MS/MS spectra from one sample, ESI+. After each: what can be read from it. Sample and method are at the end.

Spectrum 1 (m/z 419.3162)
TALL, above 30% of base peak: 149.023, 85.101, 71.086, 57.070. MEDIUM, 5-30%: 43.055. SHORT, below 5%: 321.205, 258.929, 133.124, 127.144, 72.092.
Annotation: Fragment formulas: 149.023 C8H5O3+, 85.101 C6H13+, 71.086 C5H11+. Level 2: Bis(3,5,5-trimethylhexyl) phthalate | C26H42O4 | [M+H]+ | CC(CCOC(=O)c1ccccc1C(=O)OCCC(C)CC(C)(C)C)CC(C)(C)C The spectrum does not separate it from Maxacalcitol (C=C1C(=CC=C2CCCC3(C)C2CCC3C(C)OCCC(C)(C)O)CC(O)CC1O). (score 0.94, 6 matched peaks).

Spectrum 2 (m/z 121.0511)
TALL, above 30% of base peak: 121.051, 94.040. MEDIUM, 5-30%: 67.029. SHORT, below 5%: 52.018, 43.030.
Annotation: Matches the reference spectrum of Purine. Formula C5H4N4, ion [M+H]+, structure c1ncnc2[nH]cnc12. A positional isomer or stereoisomer could give the same spectrum. (Imidazopyrimidines). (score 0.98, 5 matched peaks).

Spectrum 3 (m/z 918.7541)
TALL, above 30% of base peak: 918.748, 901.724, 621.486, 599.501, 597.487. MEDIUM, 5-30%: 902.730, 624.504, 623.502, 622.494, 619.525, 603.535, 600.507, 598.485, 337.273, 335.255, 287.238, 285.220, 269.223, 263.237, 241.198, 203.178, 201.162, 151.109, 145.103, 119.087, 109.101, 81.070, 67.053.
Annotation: triacylglycerol; TG 56:9; C59H96O6; [M+NH4]+. Sum composition; the individual chains are not resolved.

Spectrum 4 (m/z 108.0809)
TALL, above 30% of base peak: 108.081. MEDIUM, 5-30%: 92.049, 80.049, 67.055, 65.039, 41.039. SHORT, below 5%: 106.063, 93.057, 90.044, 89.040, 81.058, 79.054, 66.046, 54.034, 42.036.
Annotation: [M+H]+, C7H9N, Cc1cccc(C)n1, 2,6-Dimethylpyridine [level 2] Isomers are not excluded. Class: Pyridines and derivatives. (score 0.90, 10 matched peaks).

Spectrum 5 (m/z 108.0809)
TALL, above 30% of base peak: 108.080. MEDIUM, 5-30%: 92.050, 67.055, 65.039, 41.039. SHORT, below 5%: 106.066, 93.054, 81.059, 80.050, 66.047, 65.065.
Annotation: Main product ions: 92.050 C6H6N+, 67.055 C5H7+, 65.039 C5H5+, 41.039 C3H5+. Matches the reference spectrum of 2,6-Dimethylpyridine. Formula C7H9N, ion [M+H]+, structure n1c(C)cccc1C. Isomers are not excluded. Belongs to Organoheterocyclic compounds > Pyridines and derivatives. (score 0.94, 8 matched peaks).

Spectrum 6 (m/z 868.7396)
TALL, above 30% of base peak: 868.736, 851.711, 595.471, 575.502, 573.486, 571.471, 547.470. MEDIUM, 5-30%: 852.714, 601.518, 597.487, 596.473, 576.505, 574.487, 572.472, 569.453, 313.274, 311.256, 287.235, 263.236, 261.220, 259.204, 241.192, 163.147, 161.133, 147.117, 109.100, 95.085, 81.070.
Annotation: Fragment formulas: 595.471 C39H63O4+, 575.502 C37H67O4+, 573.486 C37H65O4+, 547.470 C35H63O4+. [M+NH4]+ of TG 52:6, C55H94O6 (rule-based lipid annotation). Sum composition; the individual chains are not resolved.

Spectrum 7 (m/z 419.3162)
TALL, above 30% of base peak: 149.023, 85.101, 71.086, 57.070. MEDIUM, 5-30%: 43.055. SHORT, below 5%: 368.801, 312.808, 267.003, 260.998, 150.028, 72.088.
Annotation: Peaks explained: 149.023 C8H5O3+, 85.101 C6H13+, 71.086 C5H11+, 57.070 C4H9+, 43.055 C3H7+. Neutral formula C26H42O4 ([M+H]+); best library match Bis(3,5,5-trimethylhexyl) phthalate, SMILES CC(CCOC(=O)c1ccccc1C(=O)OCCC(C)CC(C)(C)C)CC(C)(C)C. Isomers are not excluded. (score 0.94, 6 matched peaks).

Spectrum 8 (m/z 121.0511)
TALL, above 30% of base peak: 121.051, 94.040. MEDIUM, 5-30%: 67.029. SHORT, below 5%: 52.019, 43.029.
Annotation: The precursor loses CHN (hydrogen cyanide) to 94.040. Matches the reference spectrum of Purine. Formula C5H4N4, ion [M+H]+, structure c1ncc2nc[nH]c2n1. Belongs to Organoheterocyclic compounds > Imidazopyrimidines.

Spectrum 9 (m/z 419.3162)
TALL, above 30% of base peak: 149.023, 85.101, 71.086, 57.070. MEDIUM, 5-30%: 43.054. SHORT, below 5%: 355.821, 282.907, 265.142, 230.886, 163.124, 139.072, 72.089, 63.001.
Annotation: Putatively Bis(3,5,5-trimethylhexyl) phthalate (C26H42O4, [M+H]+): CC(CCOC(=O)c1ccccc1C(=O)OCCC(C)CC(C)(C)C)CC(C)(C)C Stereochemistry is not determined. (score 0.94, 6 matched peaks).

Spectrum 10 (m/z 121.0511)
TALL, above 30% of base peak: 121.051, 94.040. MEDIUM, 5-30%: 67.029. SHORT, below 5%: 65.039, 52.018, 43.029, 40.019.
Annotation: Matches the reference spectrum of Purine. Formula C5H4N4, ion [M+H]+, structure c1ncc2nc[nH]c2n1. Stereochemistry is not determined. Class: Imidazopyrimidines. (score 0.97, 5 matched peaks).

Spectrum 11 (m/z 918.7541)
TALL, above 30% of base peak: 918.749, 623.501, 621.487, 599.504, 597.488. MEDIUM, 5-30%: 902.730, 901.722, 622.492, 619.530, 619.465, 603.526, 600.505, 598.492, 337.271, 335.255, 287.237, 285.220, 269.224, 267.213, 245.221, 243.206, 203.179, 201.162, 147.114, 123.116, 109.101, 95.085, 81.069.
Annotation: Level 3: TG 56:9 | C59H96O6 | [M+NH4]+. Sum composition; the individual chains are not resolved.

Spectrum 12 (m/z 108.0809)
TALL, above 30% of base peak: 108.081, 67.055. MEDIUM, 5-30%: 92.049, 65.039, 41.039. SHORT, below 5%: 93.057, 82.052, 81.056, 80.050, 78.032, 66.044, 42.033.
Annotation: Neutral formula C7H9N ([M+H]+); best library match 2,6-Dimethylpyridine, SMILES Cc1cccc(C)n1. Compound class: Organoheterocyclic compounds / Pyridines and derivatives. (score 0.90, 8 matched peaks).

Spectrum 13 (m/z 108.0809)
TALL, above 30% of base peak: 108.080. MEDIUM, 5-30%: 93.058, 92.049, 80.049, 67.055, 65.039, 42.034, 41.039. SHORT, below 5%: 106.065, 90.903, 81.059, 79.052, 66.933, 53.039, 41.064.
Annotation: Peaks explained: 92.049 C6H6N+, 67.055 C5H7+, 65.039 C5H5+, 41.039 C3H5+. 2,6-Dimethylpyridine, C7H9N, [M+H]+, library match (level 2). SMILES c1ccc(C)nc1C. (Organoheterocyclic compounds > Pyridines and derivatives). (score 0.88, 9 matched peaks).

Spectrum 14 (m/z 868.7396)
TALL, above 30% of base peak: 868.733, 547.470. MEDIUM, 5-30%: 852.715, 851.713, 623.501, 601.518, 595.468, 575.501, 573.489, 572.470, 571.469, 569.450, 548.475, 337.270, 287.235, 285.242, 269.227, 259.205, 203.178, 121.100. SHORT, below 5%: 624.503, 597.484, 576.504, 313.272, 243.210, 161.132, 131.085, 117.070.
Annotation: Main product ions: 575.501 C37H67O4+, 547.470 C35H63O4+. [M+NH4]+ of TG 52:6, C55H94O6 (rule-based lipid annotation).

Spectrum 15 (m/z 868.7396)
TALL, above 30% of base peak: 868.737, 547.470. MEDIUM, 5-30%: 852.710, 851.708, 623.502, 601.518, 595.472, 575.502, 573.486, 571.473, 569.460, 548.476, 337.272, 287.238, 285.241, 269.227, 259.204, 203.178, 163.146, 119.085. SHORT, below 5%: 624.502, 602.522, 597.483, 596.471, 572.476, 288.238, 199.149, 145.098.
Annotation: Main product ions: 851.708 C55H95O6+, 595.472 C39H63O4+, 575.502 C37H67O4+, 573.486 C37H65O4+, 571.473 C37H63O4+, 547.470 C35H63O4+. Ion C55H98NO6+, likely [M+NH4]+ of C55H94O6; structure open. Likely class: Glycerolipids. Estimated probability 0.98.

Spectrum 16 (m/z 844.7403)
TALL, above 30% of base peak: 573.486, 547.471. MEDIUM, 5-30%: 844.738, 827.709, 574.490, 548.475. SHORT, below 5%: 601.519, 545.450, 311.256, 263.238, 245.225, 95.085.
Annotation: Fragment formulas: 827.709 C53H95O6+, 601.519 C39H69O4+, 573.486 C37H65O4+, 547.471 C35H63O4+. triacylglycerol; TG 50:4; C53H94O6; [M+NH4]+. Only the total of carbons and double bonds is known.

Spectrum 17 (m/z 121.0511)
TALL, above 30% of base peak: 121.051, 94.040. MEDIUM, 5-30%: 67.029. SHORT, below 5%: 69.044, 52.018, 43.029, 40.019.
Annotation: Fragment formulas: 94.040 C4H4N3+, 67.029 C3H3N2+, 52.018 C3H2N+, 40.019 C2H2N+. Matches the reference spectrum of Purine. Formula C5H4N4, ion [M+H]+, structure c1ncc2nc[nH]c2n1. Belongs to Organoheterocyclic compounds > Imidazopyrimidines. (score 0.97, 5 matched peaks).

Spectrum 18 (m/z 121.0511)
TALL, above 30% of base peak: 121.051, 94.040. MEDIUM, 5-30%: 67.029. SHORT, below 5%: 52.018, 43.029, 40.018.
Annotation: [M+H]+ of Purine (C5H4N4); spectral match. c1ncc2nc[nH]c2n1. (Imidazopyrimidines). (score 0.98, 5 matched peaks).

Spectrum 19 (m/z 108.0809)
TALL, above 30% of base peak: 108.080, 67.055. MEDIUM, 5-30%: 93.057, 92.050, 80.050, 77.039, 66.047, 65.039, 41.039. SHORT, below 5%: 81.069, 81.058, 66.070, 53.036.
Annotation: Level 2: 2,6-Dimethylpyridine | C7H9N | [M+H]+ | Cc1cccc(C)n1. Class: Organoheterocyclic compounds / Pyridines and derivatives. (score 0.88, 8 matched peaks).

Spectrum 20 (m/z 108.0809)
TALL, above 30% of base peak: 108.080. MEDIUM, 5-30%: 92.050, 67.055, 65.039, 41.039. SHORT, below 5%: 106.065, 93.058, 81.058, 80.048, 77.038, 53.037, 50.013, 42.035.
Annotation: Level 2: 2,6-Dimethylpyridine | C7H9N | [M+H]+ | Cc1cccc(C)n1. Class: Pyridines and derivatives. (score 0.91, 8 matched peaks).

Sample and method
Organism: Homo sapiens
Acquired on: 6545 Q-TOF LC/MS
This injection: dose: 20 uL injection
Study: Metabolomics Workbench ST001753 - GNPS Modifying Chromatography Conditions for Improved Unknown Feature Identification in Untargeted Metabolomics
Keywords: GNPS
